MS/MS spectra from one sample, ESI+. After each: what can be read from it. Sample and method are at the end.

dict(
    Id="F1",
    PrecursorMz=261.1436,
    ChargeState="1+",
    ions=[(56.0500,2,"C3H6N+"),(69.0701,3),(70.0654,3),(72.0811,2),(84.0445,28,"C4H6NO+"),(84.0809,5),(86.0965,100,"C5H12N+"),(87.0998,5),(100.0758,2),(101.0598,5),(101.0706,2),(102.0550,4,"C4H8NO2+"),(118.0861,4),(120.0810,3),(129.0659,2),(129.1022,2),(130.0498,13,"C5H8NO3+"),(132.1019,55,"C6H14NO2+"),(133.1057,4),(143.1177,2),(170.1177,4,"C9H16NO2+"),(189.1232,3),(197.1274,2),(198.1124,14,"C10H16NO3+"),(215.1389,2),(243.1333,2,"C11H19N2O4+"),(244.1178,11,"C11H18NO5+"),(261.1442,9,"precursor")]
)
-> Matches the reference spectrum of gamma-Glutamylleucine. Formula C11H20N2O5, ion [M+H]+, structure CC(C)CC(NC(=O)CCC(N)C(=O)O)C(=O)O. Regioisomers cannot be ruled out by MS2. (Carboxylic acids and derivatives). Retention 0.9 min.

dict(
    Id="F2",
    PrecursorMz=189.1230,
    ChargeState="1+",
    ions=[(61.0289,3),(70.0654,4,"C4H8N+"),(72.0448,4,"C3H6NO+"),(72.0811,8,"C4H10N+"),(73.0287,4),(75.0554,5,"C2H7N2O+"),(84.0445,13,"C4H6NO+"),(84.0810,7,"C5H10N+"),(85.0285,4),(86.0965,100,"C5H12N+"),(87.0997,5),(111.0441,3),(112.0756,5,"C6H10NO+"),(118.0863,4),(121.9660,16),(125.0597,5,"C7H9O2+"),(132.1019,63,"C6H14NO2+"),(133.1056,5),(142.0862,8,"C7H12NO2+"),(143.1179,46,"C7H15N2O+"),(144.1382,4),(146.0600,28),(148.0338,9),(157.0392,4),(162.0551,10),(170.0633,6),(172.0966,4,"C8H14NO3+"),(189.1235,4,"precursor")]
)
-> Composition C8H17N2O3+; not identified further. Likely class: Carboxylic acids and derivatives. May be an in-source fragment. Confidence 1.00. Retention 0.8 min.

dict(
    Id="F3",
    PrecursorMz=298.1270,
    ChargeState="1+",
    ions=[(84.0809,4,"C5H10N+"),(87.0315,7),(91.0542,9,"C7H7+"),(120.0807,41,"C8H10N+"),(130.0651,6,"C9H8N+"),(131.0577,21),(132.0807,18,"C9H10N+"),(144.0807,11,"C10H10N+"),(156.0807,7,"C11H10N+"),(162.0913,4),(166.0863,12,"C9H12NO2+"),(178.0862,8,"C10H12NO2+"),(192.0289,13),(198.0912,9,"C13H12NO+"),(216.1019,10,"C13H14NO2+"),(222.0761,7,"C11H12NO4+"),(232.0606,4,"C12H10NO4+"),(234.1124,86,"C13H16NO3+"),(235.1157,15),(244.0601,4),(244.0962,4),(252.1226,11,"C13H18NO4+"),(262.0712,11),(262.1071,44,"C14H16NO4+"),(263.1102,9),(264.0860,6,"C13H14NO5+"),(280.1173,100,"C14H18NO5+"),(281.1205,18)]
)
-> Likely formula C14H19NO6 ([M+H]+, ion C14H20NO6+). Likely class: Carboxylic acids and derivatives. Confidence 0.96. Retention 0.7 min.
Candidates for C14H19NO6 [M+H]+, with the chance of each: O=C(O)C(Cc1ccccc1)NCC1(O)OCC(O)C1O 24% | O=C(O)C(Cc1ccccc1)NCC(=O)C(O)C(O)CO 19% | something else 57%

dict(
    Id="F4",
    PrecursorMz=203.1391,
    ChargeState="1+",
    ions=[(60.0448,5,"C2H6NO+"),(69.0702,15,"C5H9+"),(72.0810,5,"C4H10N+"),(84.0445,8,"C4H6NO+"),(84.0809,13,"C5H10N+"),(86.0965,100,"C5H12N+"),(87.0998,5),(98.0600,10,"C5H8NO+"),(100.0393,28,"C4H6NO2+"),(101.0233,5,"C4H5O3+"),(116.0704,5,"C5H10NO2+"),(118.0497,4,"C4H8NO3+"),(120.0807,8,"C8H10N+"),(126.0549,13,"C6H8NO2+"),(130.0497,4,"C5H8NO3+"),(132.1019,50,"C6H14NO2+"),(138.0549,9),(139.0753,4),(144.0652,4),(148.0969,4),(156.1383,4),(157.1331,8,"C8H17N2O+"),(158.1171,6,"C8H16NO2+"),(158.1538,4),(168.1018,7,"C9H14NO2+"),(186.1124,33,"C9H16NO3+"),(186.1485,10),(203.1390,6,"precursor")]
)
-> Likely formula C9H18N2O3 ([M+H]+, ion C9H19N2O3+). Likely class: Carboxylic acids and derivatives. Confidence 0.74. Retention 0.7 min.
Candidates for C9H18N2O3 [M+H]+, with the chance of each: 2-(3-aminopropanoylamino)-3-methylpentanoic acid, CCC(C)C(NC(=O)CCN)C(=O)O 10% | something else 90%

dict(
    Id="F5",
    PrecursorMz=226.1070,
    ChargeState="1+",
    ions=[(55.0547,9,"C4H7+"),(68.0498,5,"C4H6N+"),(70.0654,36,"C4H8N+"),(71.0493,4,"C4H7O+"),(80.0498,3,"C5H6N+"),(82.0653,4,"C5H8N+"),(83.0492,5,"C5H7O+"),(84.0809,5,"C5H10N+"),(86.0967,2,"C5H12N+"),(101.0597,15,"C5H9O2+"),(116.0706,28,"C5H10NO2+"),(120.0808,13,"C8H10N+"),(126.0549,39,"C6H8NO2+"),(127.0581,3),(136.0757,7,"C8H10NO+"),(137.0707,3),(140.0701,3,"C7H10NO2+"),(148.0756,5,"C9H10NO+"),(152.0705,9,"C8H10NO2+"),(154.0863,3,"C8H12NO2+"),(155.0104,7),(165.1022,4),(180.0655,24,"C9H10NO3+"),(182.0811,11,"C9H12NO3+"),(183.1129,9),(208.0605,5),(208.0964,4,"C11H14NO3+"),(226.1073,100,"precursor")]
)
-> Likely formula C11H15NO4 ([M+H]+, ion C11H16NO4+). Confidence 0.78. Retention 0.8 min.

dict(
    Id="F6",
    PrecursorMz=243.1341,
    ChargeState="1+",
    ions=[(70.0654,18,"C4H8N+"),(72.0810,11,"C4H10N+"),(84.0445,53,"C4H6NO+"),(84.0809,23,"C5H10N+"),(86.0965,100,"C5H12N+"),(87.0997,5),(98.0965,20,"C6H12N+"),(108.0444,12,"C6H6NO+"),(112.0757,4,"C6H10NO+"),(113.1074,4),(114.0664,6),(116.0706,10,"C5H10NO2+"),(129.0658,6,"C5H9N2O2+"),(129.1021,18,"C6H13N2O+"),(132.1019,54,"C6H14NO2+"),(141.1020,11,"C7H13N2O+"),(165.0910,10,"C10H13O2+"),(169.0972,5,"C8H13N2O2+"),(178.0499,5),(180.0654,8,"C9H10NO3+"),(197.1284,44,"C10H17N2O2+"),(197.1647,14),(198.1320,6),(206.0451,5),(224.0902,5),(225.1598,61),(226.1634,12),(243.1342,42,"precursor")]
)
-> Composition C11H19N2O4+; not identified further. Likely class: Carboxylic acids and derivatives. Confidence 1.00. Retention 0.7 min.

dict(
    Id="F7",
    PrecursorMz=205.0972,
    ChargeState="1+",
    ions=[(118.0650,8,"C8H8N+"),(130.0650,1,"C9H8N+"),(132.0806,5,"C9H10N+"),(142.0650,1,"C10H8N+"),(144.0807,12,"C10H10N+"),(145.0841,1),(146.0599,78,"C9H8NO+"),(147.0634,8),(159.0916,9,"C10H11N2+"),(160.0755,1,"C10H10NO+"),(160.0950,1),(170.0599,4,"C11H8NO+"),(188.0704,100,"C11H10NO2+"),(189.0738,14),(205.0969,1,"precursor")]
)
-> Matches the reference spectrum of Tryptophan. Formula C11H12N2O2, ion [M+H]+, structure c1(CC(N)C(=O)O)c[nH]c2ccccc12. Alternative with the same formula: O=C(O)CNCc1c[nH]c2ccccc12. (Indoles and derivatives). Retention 0.9 min.

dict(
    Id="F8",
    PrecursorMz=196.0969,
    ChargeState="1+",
    ions=[(70.0654,2,"C4H8N+"),(72.0810,2,"C4H10N+"),(80.0496,3,"C5H6N+"),(84.0809,5,"C5H10N+"),(86.0966,3),(89.0598,4,"C4H9O2+"),(91.0541,2,"C7H7+"),(93.0700,2,"C7H9+"),(96.0443,21,"C5H6NO+"),(119.0489,3,"C8H7O+"),(120.0807,3,"C8H10N+"),(124.0756,6,"C7H10NO+"),(126.0220,3),(134.0964,9,"C9H12N+"),(136.0757,15,"C8H10NO+"),(137.0597,9,"C8H9O2+"),(147.0440,2,"C9H7O2+"),(150.0548,2,"C8H8NO2+"),(150.0913,2,"C9H12NO+"),(153.0545,2,"C8H9O3+"),(161.1074,4),(168.1019,2,"C9H14NO2+"),(178.0494,2),(178.0857,3,"C10H12NO2+"),(179.0697,4,"C10H11O3+"),(179.1175,2),(180.0646,2,"C9H10NO3+"),(196.0969,100,"precursor")]
)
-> Composition C10H14NO3+; not identified further. Confidence 1.00. Retention 0.6 min.

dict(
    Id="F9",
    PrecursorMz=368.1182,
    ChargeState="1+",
    ions=[(70.0654,3),(71.0495,1),(72.0811,2),(73.0286,2),(81.0335,1),(84.0808,3),(86.0965,3),(99.0441,3),(110.0713,4),(116.0704,1),(117.0546,7,"C5H9O3+"),(120.0807,2),(136.0618,10,"C5H6N5+"),(162.0775,12,"C7H8N5+"),(188.0565,6,"C8H6N5O+"),(192.0515,5,"C7H6N5O2+"),(206.0671,7,"C8H8N5O2+"),(207.1127,3),(223.1561,1),(234.0621,10),(235.0647,1),(251.1500,1),(252.0725,100,"C9H10N5O4+"),(253.0753,12),(368.1207,4,"precursor")]
)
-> Likely formula C14H17N5O7 ([M+H]+, ion C14H18N5O7+). Likely class: Purine nucleosides. Confidence 1.00. Retention 0.7 min.
Candidates for C14H17N5O7 [M+H]+, with the chance of each: O=C(O)CC(Nc1ncnc2c1ncn2C1CC(O)C(CO)O1)C(=O)O (in silico) 21% | something else 79%

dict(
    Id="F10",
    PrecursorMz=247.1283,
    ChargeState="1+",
    ions=[(69.0702,3,"C5H9+"),(70.0290,5,"C3H4NO+"),(70.0654,4,"C4H8N+"),(72.0810,5,"C4H10N+"),(74.0239,3),(84.0809,5,"C5H10N+"),(86.0965,100,"C5H12N+"),(87.0554,18,"C3H7N2O+"),(87.0997,8),(88.0393,14,"C3H6NO2+"),(115.0502,14,"C4H7N2O2+"),(116.0706,2,"C5H10NO2+"),(118.0861,3),(129.1021,3,"C6H13N2O+"),(132.1019,63,"C6H14NO2+"),(133.1054,6),(141.1022,7,"C7H13N2O+"),(143.1178,10,"C7H15N2O+"),(155.1178,3,"C8H15N2O+"),(166.0862,9,"C9H12NO2+"),(183.1129,4,"C9H15N2O2+"),(187.1077,6,"C8H15N2O3+"),(189.1233,11,"C8H17N2O3+"),(201.1231,25,"C9H17N2O3+"),(202.1266,3),(212.0916,7,"C10H14NO4+"),(229.1183,3,"C10H17N2O4+"),(247.1286,5,"precursor")]
)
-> [M+H]+ of aspartylleucine (C10H18N2O5); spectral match. CC(C)CC(NC(=O)C(N)CC(=O)O)C(=O)O No standard was run, so an isomer is possible. Class: Carboxylic acids and derivatives. Retention 0.7 min.

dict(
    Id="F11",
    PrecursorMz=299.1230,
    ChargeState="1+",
    ions=[(70.0654,10,"C4H8N+"),(84.0809,8,"C5H10N+"),(86.0965,9,"C5H12N+"),(87.0441,16,"C4H7O2+"),(116.0706,11,"C5H10NO2+"),(148.0756,8,"C9H10NO+"),(160.0397,5,"C9H6NO2+"),(160.0757,9,"C10H10NO+"),(166.0862,7,"C9H12NO2+"),(175.0867,5,"C10H11N2O+"),(176.0707,6,"C10H10NO2+"),(178.0862,31,"C10H12NO2+"),(194.0811,56,"C10H12NO3+"),(195.0844,6),(196.0964,7,"C10H14NO3+"),(203.0813,9,"C11H11N2O2+"),(204.0659,10,"C11H10NO3+"),(218.0812,5,"C12H12NO3+"),(221.0921,41,"C11H13N2O3+"),(222.0762,100,"C11H12NO4+"),(223.0797,14),(236.0917,24,"C12H14NO4+"),(239.1025,34,"C11H15N2O4+"),(246.0759,43,"C13H12NO4+"),(247.0794,7),(263.1020,7,"C13H15N2O4+"),(264.0862,85,"C13H14NO5+"),(265.0897,15)]
)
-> Best ion formula, uncertain: C13H19N2O6+. Confidence 0.74. Retention 0.9 min.
Candidates for C13H15NO6 [M+NH4]+, with the chance of each: O=C(O)CCc1cc(O)c2n(c1=O)C(C(=O)O)CCC2 16% | something else 84%

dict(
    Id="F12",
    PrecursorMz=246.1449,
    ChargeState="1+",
    ions=[(69.0702,23,"C5H9+"),(70.0654,12,"C4H8N+"),(72.0810,9,"C4H10N+"),(84.0445,7,"C4H6NO+"),(84.0809,14,"C5H10N+"),(86.0965,75,"C5H12N+"),(87.0553,60,"C3H7N2O+"),(88.0393,12,"C3H6NO2+"),(98.0236,11,"C4H4NO2+"),(110.0236,24,"C5H4NO2+"),(113.1072,9,"C6H13N2+"),(116.0705,11,"C5H10NO2+"),(132.1018,35,"C6H14NO2+"),(141.1021,65,"C7H13N2O+"),(143.1178,20,"C7H15N2O+"),(155.1179,10,"C8H15N2O+"),(166.0863,100,"C9H12NO2+"),(167.0898,10),(169.0971,8,"C8H13N2O2+"),(183.1127,22,"C9H15N2O2+"),(187.1076,63,"C8H15N2O3+"),(200.1408,23),(201.1232,18,"C9H17N2O3+"),(211.1073,9,"C10H15N2O3+"),(212.0917,90),(213.0951,11),(229.1181,41,"C10H17N2O4+"),(246.1450,34,"precursor")]
)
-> Likely formula C10H19N3O4 ([M+H]+, ion C10H20N3O4+). Likely class: Carboxylic acids and derivatives. Confidence 0.97. Retention 0.6 min.
Candidates for C10H19N3O4 [M+H]+, with the chance of each: Asparaginyl-Isoleucine, CCC(C)C(NC(=O)C(N)CC(N)=O)C(=O)O 18% | Asn-Leu, CC(C)CC(NC(=O)C(N)CC(N)=O)C(=O)O 4% | something else 78%

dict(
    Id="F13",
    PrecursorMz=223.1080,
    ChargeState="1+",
    ions=[(58.0656,1,"C3H8N+"),(93.0698,1,"C7H9+ (*Cc1ccccc1)"),(120.0807,100,"C8H10N+ phenylalanine immonium"),(121.0841,10),(131.0491,2,"C9H7O+"),(149.0597,2,"C9H9O2+ (*C(Cc1ccccc1)C(=O)O)"),(165.0548,1,"C9H9O3+"),(166.0863,61,"C9H12NO2+ (*NC(Cc1ccccc1)C(=O)O)"),(167.0898,7),(177.1022,21,"C10H13N2O+"),(178.1056,3),(223.1077,3,"precursor")]
)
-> Putatively Glycyl-L-phenylalanine (C11H14N2O3, [M+H]+): NCC(=O)NC(Cc1ccccc1)C(=O)O. Compound class: Organic acids and derivatives > Carboxylic acids and derivatives. Retention 0.9 min.

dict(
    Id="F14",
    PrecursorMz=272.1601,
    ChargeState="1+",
    ions=[(70.0655,30,"C4H8N+"),(72.0811,22,"C4H10N+"),(84.0444,4),(84.0809,13,"C5H10N+"),(86.0601,3),(86.0965,16,"C5H12N+"),(98.0600,4),(110.0602,4),(116.0706,100,"C5H10NO2+"),(117.0740,5),(126.0913,2),(127.0391,7,"C6H7O3+"),(128.1069,6,"C7H14NO+"),(129.1022,39,"C6H13N2O+"),(130.0862,9,"C6H12NO2+"),(130.1061,3),(153.0658,14,"C7H9N2O2+"),(157.0972,6,"C7H13N2O2+"),(165.0542,3),(171.0764,23,"C7H11N2O3+"),(173.0922,7,"C7H13N2O3+"),(175.1191,3),(215.1396,3),(226.0717,3),(227.1029,8,"C10H15N2O4+"),(253.1157,2),(255.0973,2),(272.1616,6,"precursor")]
)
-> Likely formula C12H21N3O4 ([M+H]+, ion C12H22N3O4+). Likely class: Carboxylic acids and derivatives. Confidence 0.98. Retention 0.6 min.
Candidates for C12H21N3O4 [M+H]+, with the chance of each: Gly-Val-Pro, CC(C)C(NC(=O)CN)C(=O)N1CCCC1C(=O)O 13% | CCC(C)C(NC(N)=O)C(=O)N1CCCC1C(=O)O (in silico) 4% | something else 83%

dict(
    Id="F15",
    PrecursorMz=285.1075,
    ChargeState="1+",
    ions=[(70.0654,35,"C4H8N+"),(72.0810,17,"C4H10N+"),(84.0808,17,"C5H10N+"),(86.0965,14,"C5H12N+"),(116.0706,46,"C5H10NO2+"),(136.0757,19,"C8H10NO+"),(143.1178,19),(152.0706,8,"C8H10NO2+"),(161.0705,6,"C9H9N2O+"),(168.0770,4),(171.1126,6,"C8H15N2O2+"),(180.0654,51,"C9H10NO3+"),(181.0692,4),(182.0811,37,"C9H12NO3+"),(183.1492,5),(194.0808,5,"C10H12NO3+"),(207.0764,25,"C10H11N2O3+"),(208.0604,100,"C10H10NO4+"),(209.0636,12),(222.0761,36,"C11H12NO4+"),(223.0791,4),(225.0869,42,"C10H13N2O4+"),(226.0899,5),(232.0603,36,"C12H10NO4+"),(233.0637,7),(249.0868,6,"C12H13N2O4+"),(250.0707,81,"C12H12NO5+"),(251.0742,13)]
)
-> Composition C12H17N2O6+; not identified further. Confidence 0.99. Retention 0.6 min.

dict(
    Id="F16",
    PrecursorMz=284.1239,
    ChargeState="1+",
    ions=[(70.0655,41,"C4H8N+"),(72.0811,15,"C4H10N+"),(80.0497,14,"C5H6N+"),(84.0809,33,"C5H10N+"),(86.0966,27,"C5H12N+"),(101.0595,12,"C5H9O2+"),(108.0442,11,"C6H6NO+"),(110.0713,11,"C5H8N3+"),(120.0806,11,"C8H10N+"),(130.0863,11,"C6H12NO2+"),(136.0756,10,"C8H10NO+"),(138.0185,12,"C6H4NO3+"),(152.0343,43,"C7H6NO3+"),(193.0610,11,"C9H9N2O3+"),(195.0762,11,"C9H11N2O3+"),(203.0819,36,"C11H11N2O2+"),(208.0604,11,"C10H10NO4+"),(213.0872,10,"C9H13N2O4+"),(221.0569,21,"C10H9N2O4+"),(221.0928,17,"C11H13N2O3+"),(221.1285,12),(242.0336,10),(249.0868,100,"C12H13N2O4+"),(250.0930,11),(267.0641,16),(267.0963,24,"C12H15N2O5+"),(268.0444,11),(284.1240,24,"precursor")]
)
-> Composition C12H18N3O5+; not identified further. Confidence 0.99. Retention 0.8 min.

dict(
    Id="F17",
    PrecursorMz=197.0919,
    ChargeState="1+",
    ions=[(55.0183,5,"C3H3O+"),(56.9653,5),(58.0656,6,"C3H8N+"),(70.0654,19,"C4H8N+"),(84.0809,32,"C5H10N+"),(85.0285,7,"C4H5O2+"),(93.0700,11,"C7H9+"),(99.0917,7,"C5H11N2+"),(105.0696,6,"C8H9+"),(112.0868,5),(120.0807,19,"C8H10N+"),(124.0755,4,"C7H10NO+"),(129.1020,5),(133.0759,9,"C8H9N2+"),(136.0758,8,"C8H10NO+"),(137.0596,8,"C8H9O2+"),(149.0710,20,"C8H9N2O+"),(151.0752,7),(151.0868,11,"C8H11N2O+"),(152.0706,12,"C8H10NO2+"),(153.1023,25,"C8H13N2O+"),(161.0710,27,"C9H9N2O+"),(167.0817,11,"C8H11N2O2+"),(174.9852,13),(179.0816,100,"C9H11N2O2+"),(180.0655,22,"C9H10NO3+"),(180.0843,9),(197.0923,60,"precursor")]
)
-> Composition C9H13N2O3+; not identified further. Confidence 0.99. Retention 0.9 min.

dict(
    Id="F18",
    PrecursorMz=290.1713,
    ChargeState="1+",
    ions=[(69.0450,14,"C3H5N2+"),(70.0654,19,"C4H8N+"),(72.0811,39,"C4H10N+"),(74.0603,43,"C3H8NO+"),(84.0445,9,"C4H6NO+"),(84.0808,30,"C5H10N+"),(86.0601,44,"C4H8NO+"),(86.0965,100,"C5H12N+"),(87.0999,6),(96.0444,10,"C5H6NO+"),(101.0598,7,"C5H9O2+"),(110.0713,8,"C5H8N3+"),(113.0709,47,"C5H9N2O+"),(116.0702,7,"C5H10NO2+"),(118.0862,26,"C5H12NO2+"),(120.0805,10,"C8H10N+"),(127.0863,6,"C6H11N2O+"),(129.1021,10,"C6H13N2O+"),(130.0862,6,"C6H12NO2+"),(131.0814,88,"C5H11N2O2+"),(132.1018,58,"C6H14NO2+"),(141.0656,9,"C6H9N2O2+"),(143.1178,12,"C7H15N2O+"),(144.1020,10,"C7H14NO2+"),(159.0765,61,"C6H11N2O3+"),(173.0922,15,"C7H13N2O3+"),(233.1498,7,"C10H21N2O4+"),(272.1605,21,"C12H22N3O4+")]
)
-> Likely formula C12H23N3O5 ([M+H]+, ion C12H24N3O5+). Likely class: Carboxylic acids and derivatives. Confidence 0.95. Retention 0.7 min.
Candidates for C12H23N3O5 [M+H]+, with the chance of each: Thr-Gly-Leu, CC(C)CC(NC(=O)CNC(=O)C(N)C(C)O)C(=O)O 29% | Thr-Gly-Ile, CCC(C)C(NC(=O)CNC(=O)C(N)C(C)O)C(=O)O 13% | something else 58%

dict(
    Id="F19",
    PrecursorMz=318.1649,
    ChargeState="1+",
    ions=[(70.0654,14,"C4H8N+"),(71.0493,4,"C4H7O+"),(72.0811,30,"C4H10N+"),(75.0555,5,"C2H7N2O+"),(84.0445,8,"C4H6NO+"),(84.0809,15,"C5H10N+"),(86.0965,100,"C5H12N+"),(87.0997,6),(102.0549,7,"C4H8NO2+"),(116.0706,11,"C5H10NO2+"),(129.1022,7,"C6H13N2O+"),(130.0498,11,"C5H8NO3+"),(130.0861,6,"C6H12NO2+"),(143.1179,64,"C7H15N2O+"),(144.1218,5),(145.0859,25,"C7H13O3+"),(148.0603,34,"C5H10NO4+"),(171.1128,13,"C8H15N2O2+"),(185.1648,19,"C10H21N2O+"),(188.1033,4,"C7H14N3O3+"),(200.1397,6,"C9H18N3O2+"),(201.0327,11),(201.1232,14,"C9H17N2O3+"),(205.0817,4,"C7H13N2O5+"),(211.0868,6),(213.1599,7,"C11H21N2O2+"),(229.1186,6,"C10H17N2O4+"),(301.1165,8)]
)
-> Likely formula C13H23N3O6 ([M+H]+, ion C13H24N3O6+). Confidence 0.96. Retention 0.6 min.

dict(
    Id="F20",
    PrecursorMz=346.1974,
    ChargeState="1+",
    ions=[(60.0448,8,"C2H6NO+"),(70.0655,11,"C4H8N+"),(72.0811,73,"C4H10N+"),(73.0841,4),(84.0444,7,"C4H6NO+"),(84.0809,15,"C5H10N+"),(86.0965,100,"C5H12N+"),(87.0998,5),(105.0658,8,"C3H9N2O2+"),(110.0712,5,"C5H8N3+"),(116.0705,16,"C5H10NO2+"),(129.1022,7,"C6H13N2O+"),(130.0862,5,"C6H12NO2+"),(144.1017,9,"C7H14NO2+"),(150.0915,15,"C9H12NO+"),(152.1070,4,"C9H14NO+"),(168.1018,7,"C9H14NO2+"),(185.1648,74,"C10H21N2O+"),(186.1123,59,"C9H16NO3+"),(186.1678,9),(204.1230,8,"C9H18NO4+"),(213.1596,24,"C11H21N2O2+"),(215.1389,6,"C10H19N2O3+"),(216.0983,5,"C8H14N3O4+"),(247.1279,8,"C10H19N2O5+"),(293.1488,34,"C15H21N2O4+"),(311.1589,24,"C15H23N2O5+"),(329.1705,14,"C15H25N2O6+")]
)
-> Likely formula C15H27N3O6 ([M+H]+, ion C15H28N3O6+). Likely class: Polypeptides. Confidence 1.00. Retention 0.7 min.
Candidates for C15H27N3O6 [M+H]+, with the chance of each: Val-Leu-Asp, CC(C)CC(NC(=O)C(N)C(C)C)C(=O)NC(CC(=O)O)C(=O)O 7% | Val-Ile-Asp, CCC(C)C(NC(=O)C(N)C(C)C)C(=O)NC(CC(=O)O)C(=O)O 4% | something else 89%

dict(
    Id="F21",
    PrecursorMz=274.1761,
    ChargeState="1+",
    ions=[(55.0547,3),(70.0655,7,"C4H8N+"),(72.0811,44,"C4H10N+"),(84.0444,4,"C4H6NO+"),(84.0810,11,"C5H10N+"),(86.0965,16,"C5H12N+"),(115.0866,7,"C5H11N2O+"),(116.0705,7,"C5H10NO2+"),(118.0862,12,"C5H12NO2+"),(120.0807,3),(128.1068,3),(129.0483,2),(129.1022,100,"C6H13N2O+"),(130.0864,4,"C6H12NO2+"),(130.1056,8),(132.1023,4),(143.0816,3),(144.0657,5,"C6H10NO3+"),(156.0655,3),(157.0431,17),(157.0973,22,"C7H13N2O2+"),(161.0923,5,"C6H13N2O3+"),(171.0767,3),(191.0489,2),(192.1383,2),(232.9285,3),(233.0593,9),(256.0759,2)]
)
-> Likely formula C12H23N3O4 ([M+H]+, ion C12H24N3O4+). Confidence 0.95. Retention 0.9 min.
Candidates for C12H23N3O4 [M+H]+, with the chance of each: Gly-Val-Val, CC(C)C(NC(=O)C(NC(=O)CN)C(C)C)C(=O)O 45% | Val-Gly-Val, CC(C)C(N)C(=O)NCC(=O)NC(C(=O)O)C(C)C 5% | something else 50%

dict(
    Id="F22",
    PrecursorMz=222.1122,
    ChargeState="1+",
    ions=[(58.0667,4),(70.0666,3),(72.0822,2),(74.0614,2),(84.0820,3),(86.0976,5),(91.0554,3),(101.0597,3),(107.0492,3),(108.0443,4),(119.0491,6,"C8H7O+"),(119.0730,6),(120.0808,23,"C8H10N+"),(123.0916,4),(130.0652,2),(133.0645,2),(138.0548,2),(143.1175,2),(149.0597,3),(158.0964,19,"C11H12N+"),(159.1002,3),(163.0386,3),(175.1195,2),(176.1069,100,"C11H14NO+"),(177.1105,14),(178.1225,5,"C11H16NO+"),(206.1174,15),(222.1115,18,"precursor")]
)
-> Likely formula C12H15NO3 ([M+H]+, ion C12H16NO3+). Confidence 0.95. Retention 0.7 min.
Candidates for C12H15NO3 [M+H]+, with the chance of each: 3-phenyl-2-(propanoylamino)propanoic acid, CCC(=O)NC(Cc1ccccc1)C(=O)O 7% | 2-(2-oxopropylamino)-3-phenylpropanoic acid, CC(=O)CNC(Cc1ccccc1)C(=O)O 4% | something else 89%

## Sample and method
Organism: Mus musculus
Acquired on: Q Exactive
Preparation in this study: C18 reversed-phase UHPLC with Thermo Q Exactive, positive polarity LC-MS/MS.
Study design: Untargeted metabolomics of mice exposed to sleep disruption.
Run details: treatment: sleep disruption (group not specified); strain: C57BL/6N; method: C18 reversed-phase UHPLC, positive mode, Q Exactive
Study: ONR MouseStudy
Repository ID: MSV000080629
